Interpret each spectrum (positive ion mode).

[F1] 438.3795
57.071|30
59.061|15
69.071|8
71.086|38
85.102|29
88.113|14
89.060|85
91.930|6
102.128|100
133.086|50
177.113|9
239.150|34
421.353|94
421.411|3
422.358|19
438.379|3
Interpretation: Ion formula C23H52NO6+; adduct and structure open. Likely class: Organooxygen compounds. Confidence 1.00. Retention 4.1 min.
Assigned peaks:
57.071 = C4H9+
69.071 = C5H9+
71.086 = C5H11+
85.102 = C6H13+
239.150 = C10H23O6+ (loss of C13H29N)
421.353 = C23H49O6+ (loss of NH3)
438.379 = C23H52NO6+ precursor

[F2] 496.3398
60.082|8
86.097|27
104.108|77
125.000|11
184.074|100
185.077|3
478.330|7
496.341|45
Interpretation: [M+H]+ of LPC 16:0, C24H50NO7P (rule-based lipid annotation). Retention 4.1 min.
Assigned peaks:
60.082 = C3H10N+
86.097 = C5H12N+
104.108 = C5H14NO+
125.000 = C2H6O4P+
184.074 = C5H15NO4P+
478.330 = C24H49NO6P+ (loss of H2O)
496.341 = C24H51NO7P+ precursor

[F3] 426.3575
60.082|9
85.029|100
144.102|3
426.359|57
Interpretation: Ion formula C25H48NO4+; adduct and structure open. Likely class: Fatty Acyls. Confidence 1.00. Retention 4.1 min.
Assigned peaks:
60.082 = C3H10N+
85.029 = C4H5O2+
426.359 = C25H48NO4+ precursor

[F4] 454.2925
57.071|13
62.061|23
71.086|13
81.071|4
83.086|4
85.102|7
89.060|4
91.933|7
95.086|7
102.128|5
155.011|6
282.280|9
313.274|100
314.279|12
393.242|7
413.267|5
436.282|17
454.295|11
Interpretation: Level 3: LPE 16:0 | C21H44NO7P | [M+H]+. The spectrum gives chain length, not branching or attachment site. Retention 4.1 min.
Assigned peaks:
57.071 = C4H9+
62.061 = C2H8NO+
71.086 = C5H11+
83.086 = C6H11+
85.102 = C6H13+
95.086 = C7H11+
102.128 = C6H16N+
155.011 = C3H8O5P+
282.280 = C18H36NO+ (loss of C3H9O6P)
313.274 = C19H37O3+ (loss of C2H8NO4P)
393.242 = C19H38O6P+ (loss of C2H7NO)
413.267 = C19H42O7P+ (loss of C2H3N)
436.282 = C21H43NO6P+ (loss of H2O)
454.295 = C21H45NO7P+ precursor

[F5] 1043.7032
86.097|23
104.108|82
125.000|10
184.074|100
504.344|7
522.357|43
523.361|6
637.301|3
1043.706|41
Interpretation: Ion formula C52H105N2O14P2+; adduct and structure open. Likely class: Glycerophospholipids. Confidence 0.99. Retention 4.1 min.
Assigned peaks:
86.097 = C5H12N+
104.108 = C5H14NO+
125.000 = C2H6O4P+
184.074 = C5H15NO4P+
1043.706 = C52H105N2O14P2+ precursor

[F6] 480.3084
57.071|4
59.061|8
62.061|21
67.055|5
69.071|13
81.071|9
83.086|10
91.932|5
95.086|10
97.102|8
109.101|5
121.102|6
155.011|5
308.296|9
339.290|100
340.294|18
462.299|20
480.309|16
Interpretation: Level 3: LPE 18:1 | C23H46NO7P | [M+H]+. Retention 4.1 min.
Assigned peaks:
57.071 = C4H9+
62.061 = C2H8NO+
67.055 = C5H7+
69.071 = C5H9+
81.071 = C6H9+
83.086 = C6H11+
95.086 = C7H11+
97.102 = C7H13+
109.101 = C8H13+
121.102 = C9H13+
155.011 = C3H8O5P+
308.296 = C20H38NO+ (loss of C3H9O6P)
339.290 = C21H39O3+ (loss of C2H8NO4P)
462.299 = C23H45NO6P+ (loss of H2O)
480.309 = C23H47NO7P+ precursor

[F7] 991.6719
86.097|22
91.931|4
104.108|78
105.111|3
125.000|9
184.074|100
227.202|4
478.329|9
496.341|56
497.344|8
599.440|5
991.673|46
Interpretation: Ion formula C48H101N2O14P2+; adduct and structure open. Likely class: Glycerophospholipids. Confidence 0.98. Retention 4.1 min.
Assigned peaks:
86.097 = C5H12N+
104.108 = C5H14NO+
125.000 = C2H6O4P+
184.074 = C5H15NO4P+
991.673 = C48H101N2O14P2+ precursor

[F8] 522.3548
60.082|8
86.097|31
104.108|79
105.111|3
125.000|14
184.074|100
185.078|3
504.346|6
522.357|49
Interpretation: [M+H]+ of LPC 18:1, C26H52NO7P (rule-based lipid annotation). Retention 4.2 min.
Assigned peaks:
60.082 = C3H10N+
86.097 = C5H12N+
104.108 = C5H14NO+
125.000 = C2H6O4P+
184.074 = C5H15NO4P+
504.346 = C26H51NO6P+ (loss of H2O)
522.357 = C26H53NO7P+ precursor

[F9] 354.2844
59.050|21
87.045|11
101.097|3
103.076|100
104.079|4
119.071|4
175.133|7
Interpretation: Ion C17H40NO6+, likely [M+NH4]+ of C17H36O6; structure open. Likely class: Organooxygen compounds. Confidence 0.95. Retention 4.2 min.
Candidates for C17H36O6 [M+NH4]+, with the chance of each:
CCCCOCCOCCOCOCCOCCOCCCC: 0.42
none of these: 0.58
Assigned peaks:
59.050 = C3H7O+
87.045 = C4H7O2+
103.076 = C5H11O2+
175.133 = C9H19O3+ (loss of C8H21NO3)

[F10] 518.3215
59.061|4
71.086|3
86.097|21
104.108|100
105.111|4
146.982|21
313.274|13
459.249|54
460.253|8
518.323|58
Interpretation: LPC 16:0, C24H50NO7P, [M+Na]+ (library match). Belongs to lysophosphatidylcholine. Retention 4.2 min.
Assigned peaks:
71.086 = C5H11+
86.097 = C5H12N+
104.108 = C5H14NO+
146.982 = C2H5NaO4P+
313.274 = C19H37O3+
459.249 = C21H41NaO7P+ (loss of C3H9N)
518.323 = C24H50NNaO7P+ precursor

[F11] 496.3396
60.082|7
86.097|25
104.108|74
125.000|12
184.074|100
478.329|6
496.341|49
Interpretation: [M+H]+ of LPC 16:0, C24H50NO7P (rule-based lipid annotation). Retention 4.3 min.
Assigned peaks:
60.082 = C3H10N+
86.097 = C5H12N+
104.108 = C5H14NO+
125.000 = C2H6O4P+
184.074 = C5H15NO4P+
478.329 = C24H49NO6P+ (loss of H2O)
496.341 = C24H51NO7P+ precursor

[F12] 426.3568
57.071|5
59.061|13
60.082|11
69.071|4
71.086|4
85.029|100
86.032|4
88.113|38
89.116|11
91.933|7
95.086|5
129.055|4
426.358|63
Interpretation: [M+H]+ of C25H47NO4. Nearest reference: CAR 18:1; the fit is partial. Belongs to acylcarnitine. Retention 4.3 min.
Assigned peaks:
57.071 = C4H9+
60.082 = C3H10N+
69.071 = C5H9+
71.086 = C5H11+
85.029 = C4H5O2+
95.086 = C7H11+
426.358 = C25H48NO4+ precursor

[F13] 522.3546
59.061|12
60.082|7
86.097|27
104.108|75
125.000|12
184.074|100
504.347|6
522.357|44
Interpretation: Level 3: LPC 18:1 | C26H52NO7P | [M+H]+. Retention 4.3 min.
Assigned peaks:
60.082 = C3H10N+
86.097 = C5H12N+
104.108 = C5H14NO+
125.000 = C2H6O4P+
184.074 = C5H15NO4P+
504.347 = C26H51NO6P+ (loss of H2O)
522.357 = C26H53NO7P+ precursor

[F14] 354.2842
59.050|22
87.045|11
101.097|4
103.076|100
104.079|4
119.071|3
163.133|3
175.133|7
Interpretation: Ion C17H40NO6+, likely [M+NH4]+ of C17H36O6; structure open. Likely class: Organooxygen compounds. Confidence 0.95. Retention 4.3 min.
Candidates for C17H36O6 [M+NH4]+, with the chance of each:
CCCCOCCOCCOCOCCOCCOCCCC: 0.42
none of these: 0.58
Assigned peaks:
59.050 = C3H7O+
87.045 = C4H7O2+
103.076 = C5H11O2+
175.133 = C9H19O3+ (loss of C8H21NO3)

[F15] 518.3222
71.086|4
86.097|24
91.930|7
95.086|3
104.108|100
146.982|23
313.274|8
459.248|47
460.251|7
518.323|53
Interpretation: Lipid LPC 16:0 (C24H50NO7P, [M+Na]+), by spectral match. Belongs to lysophosphatidylcholine. Retention 4.4 min.
Assigned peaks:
71.086 = C5H11+
86.097 = C5H12N+
95.086 = C7H11+
104.108 = C5H14NO+
146.982 = C2H5NaO4P+
313.274 = C19H37O3+
459.248 = C21H41NaO7P+ (loss of C3H9N)
518.323 = C24H50NNaO7P+ precursor

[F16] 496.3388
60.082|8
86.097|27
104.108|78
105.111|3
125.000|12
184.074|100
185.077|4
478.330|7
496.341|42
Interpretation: Lipid: LPC 16:0 (C24H50NO7P, [M+H]+). Retention 4.4 min.
Assigned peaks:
60.082 = C3H10N+
86.097 = C5H12N+
104.108 = C5H14NO+
125.000 = C2H6O4P+
184.074 = C5H15NO4P+
478.330 = C24H49NO6P+ (loss of H2O)
496.341 = C24H51NO7P+ precursor

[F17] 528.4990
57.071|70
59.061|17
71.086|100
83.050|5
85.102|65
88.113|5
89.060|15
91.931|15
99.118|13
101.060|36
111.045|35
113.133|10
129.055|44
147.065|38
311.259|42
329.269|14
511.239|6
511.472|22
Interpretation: Ion C32H66NO4+, likely [M+NH4]+ of C32H62O4; structure open. Likely class: Fatty Acyls. Confidence 0.99. Retention 4.4 min.
Candidates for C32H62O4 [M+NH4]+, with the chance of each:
bis(11-methyldodecyl) hexanedioate, CC(C)CCCCCCCCCCOC(=O)CCCCC(=O)OCCCCCCCCCCC(C)C: 0.23
ditridecyl hexanedioate, CCCCCCCCCCCCCOC(=O)CCCCC(=O)OCCCCCCCCCCCCC: 0.06
bis(3-butylnonyl) hexanedioate, CCCCCCC(CCCC)CCOC(=O)CCCCC(=O)OCCC(CCCC)CCCCCC: 0.05
none of these: 0.66
Assigned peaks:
57.071 = C4H9+
71.086 = C5H11+
83.050 = C5H7O+
85.102 = C6H13+
99.118 = C7H15+
101.060 = C5H9O2+
111.045 = C6H7O2+
113.133 = C8H17+
129.055 = C6H9O3+
147.065 = C6H11O4+
329.269 = C19H37O4+ (loss of C13H29N)
511.472 = C32H63O4+ (loss of NH3)

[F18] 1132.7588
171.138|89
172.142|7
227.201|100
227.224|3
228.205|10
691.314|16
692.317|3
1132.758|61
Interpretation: Unassigned. Retention 4.4 min.

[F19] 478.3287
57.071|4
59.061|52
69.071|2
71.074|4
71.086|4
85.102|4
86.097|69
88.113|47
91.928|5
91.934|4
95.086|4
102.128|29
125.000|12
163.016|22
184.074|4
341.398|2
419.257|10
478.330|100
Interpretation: Lipid LPC 16:0 (C24H50NO7P, [M+H-H2O]+); chains and positions are not fixed. Confidence 0.91. Retention 4.4 min.
Assigned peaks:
57.071 = C4H9+
71.086 = C5H11+
85.102 = C6H13+
86.097 = C5H12N+
88.113 = C5H14N+
95.086 = C7H11+
102.128 = C6H16N+
125.000 = C2H6O4P+
163.016 = C5H8O4P+
184.074 = C5H15NO4P+
419.257 = C21H40O6P+ (loss of C3H9N)
478.330 = C24H49NO6P+ precursor

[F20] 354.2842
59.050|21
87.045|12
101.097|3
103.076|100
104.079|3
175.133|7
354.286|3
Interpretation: Ion C17H40NO6+, likely [M+NH4]+ of C17H36O6; structure open. Likely class: Organooxygen compounds. Confidence 0.95. Retention 4.5 min.
Candidates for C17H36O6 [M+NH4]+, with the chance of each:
CCCCOCCOCCOCOCCOCCOCCCC: 0.42
none of these: 0.58
Assigned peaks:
59.050 = C3H7O+
87.045 = C4H7O2+
103.076 = C5H11O2+
175.133 = C9H19O3+ (loss of C8H21NO3)
354.286 = C17H40NO6+ precursor

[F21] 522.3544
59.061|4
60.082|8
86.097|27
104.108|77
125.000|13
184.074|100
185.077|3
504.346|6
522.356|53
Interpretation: lysophosphatidylcholine; LPC 18:1; C26H52NO7P; [M+H]+. Retention 4.5 min.
Assigned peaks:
60.082 = C3H10N+
86.097 = C5H12N+
104.108 = C5H14NO+
125.000 = C2H6O4P+
184.074 = C5H15NO4P+
504.346 = C26H51NO6P+ (loss of H2O)
522.356 = C26H53NO7P+ precursor

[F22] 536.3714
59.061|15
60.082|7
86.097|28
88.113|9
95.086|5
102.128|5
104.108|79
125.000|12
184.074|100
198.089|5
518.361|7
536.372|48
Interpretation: lysophosphatidylcholine; LPC 19:1; C27H54NO7P; [M+H]+. Retention 4.5 min.
Assigned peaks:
60.082 = C3H10N+
86.097 = C5H12N+
88.113 = C5H14N+
95.086 = C7H11+
102.128 = C6H16N+
104.108 = C5H14NO+
125.000 = C2H6O4P+
184.074 = C5H15NO4P+
198.089 = C6H17NO4P+
518.361 = C27H53NO6P+ (loss of H2O)
536.372 = C27H55NO7P+ precursor

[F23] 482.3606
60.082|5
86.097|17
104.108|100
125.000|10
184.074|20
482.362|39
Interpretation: [M+H]+ of LPC O-16:0, C24H52NO6P; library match, given at the level the spectrum supports. Class: ether lysophosphatidylcholine. Retention 4.5 min.
Assigned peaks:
60.082 = C3H10N+
86.097 = C5H12N+
104.108 = C5H14NO+
125.000 = C2H6O4P+
184.074 = C5H15NO4P+
482.362 = C24H53NO6P+ precursor

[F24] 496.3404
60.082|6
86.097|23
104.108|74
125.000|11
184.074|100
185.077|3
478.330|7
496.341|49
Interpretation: Fragments are those of a lysophosphatidylcholine. Mass fits LPC 16:0, C24H50NO7P, as [M+H]+. Retention 4.5 min.
Assigned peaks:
60.082 = C3H10N+
86.097 = C5H12N+
104.108 = C5H14NO+
125.000 = C2H6O4P+
184.074 = C5H15NO4P+
478.330 = C24H49NO6P+ (loss of H2O)
496.341 = C24H51NO7P+ precursor

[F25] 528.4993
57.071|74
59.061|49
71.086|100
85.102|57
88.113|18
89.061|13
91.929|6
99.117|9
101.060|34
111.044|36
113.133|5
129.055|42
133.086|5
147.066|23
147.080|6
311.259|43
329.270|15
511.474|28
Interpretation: Ion formula C32H66NO4+; adduct and structure open. Likely class: Fatty Acyls. Confidence 0.95. Retention 4.6 min.
Assigned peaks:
57.071 = C4H9+
71.086 = C5H11+
85.102 = C6H13+
99.117 = C7H15+
101.060 = C5H9O2+
111.044 = C6H7O2+
113.133 = C8H17+
129.055 = C6H9O3+
147.066 = C6H11O4+
147.080 = C10H11O+
329.270 = C19H37O4+ (loss of C13H29N)
511.474 = C32H63O4+ (loss of NH3)

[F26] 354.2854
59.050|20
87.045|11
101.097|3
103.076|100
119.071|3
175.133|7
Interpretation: Ion C17H40NO6+, likely [M+NH4]+ of C17H36O6; structure open. Likely class: Organooxygen compounds. Confidence 0.95. Retention 4.6 min.
Candidates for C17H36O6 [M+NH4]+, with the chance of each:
CCCCOCCOCCOCOCCOCCOCCCC: 0.42
none of these: 0.58
Assigned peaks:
59.050 = C3H7O+
87.045 = C4H7O2+
103.076 = C5H11O2+
175.133 = C9H19O3+ (loss of C8H21NO3)

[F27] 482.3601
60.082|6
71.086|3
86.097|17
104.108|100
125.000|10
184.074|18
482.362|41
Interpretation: [M+H]+ of LPC O-16:0, C24H52NO6P; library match, given at the level the spectrum supports. Belongs to ether lysophosphatidylcholine. Retention 4.7 min.
Assigned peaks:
60.082 = C3H10N+
71.086 = C5H11+
86.097 = C5H12N+
104.108 = C5H14NO+
125.000 = C2H6O4P+
184.074 = C5H15NO4P+
482.362 = C24H53NO6P+ precursor

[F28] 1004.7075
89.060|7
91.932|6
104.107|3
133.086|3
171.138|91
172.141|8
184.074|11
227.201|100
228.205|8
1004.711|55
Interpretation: Unassigned. Retention 4.7 min.

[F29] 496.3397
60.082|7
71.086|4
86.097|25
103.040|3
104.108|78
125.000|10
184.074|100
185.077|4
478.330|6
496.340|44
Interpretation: Lipid: LPC 16:0 (C24H50NO7P, [M+H]+). Branching and the place of the chain on the backbone are not determined. Retention 4.7 min.
Assigned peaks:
60.082 = C3H10N+
86.097 = C5H12N+
104.108 = C5H14NO+
125.000 = C2H6O4P+
184.074 = C5H15NO4P+
478.330 = C24H49NO6P+ (loss of H2O)
496.340 = C24H51NO7P+ precursor

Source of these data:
Organism or sample type: Homo sapiens
Mass spectrometer: Q-Exactive
Preparation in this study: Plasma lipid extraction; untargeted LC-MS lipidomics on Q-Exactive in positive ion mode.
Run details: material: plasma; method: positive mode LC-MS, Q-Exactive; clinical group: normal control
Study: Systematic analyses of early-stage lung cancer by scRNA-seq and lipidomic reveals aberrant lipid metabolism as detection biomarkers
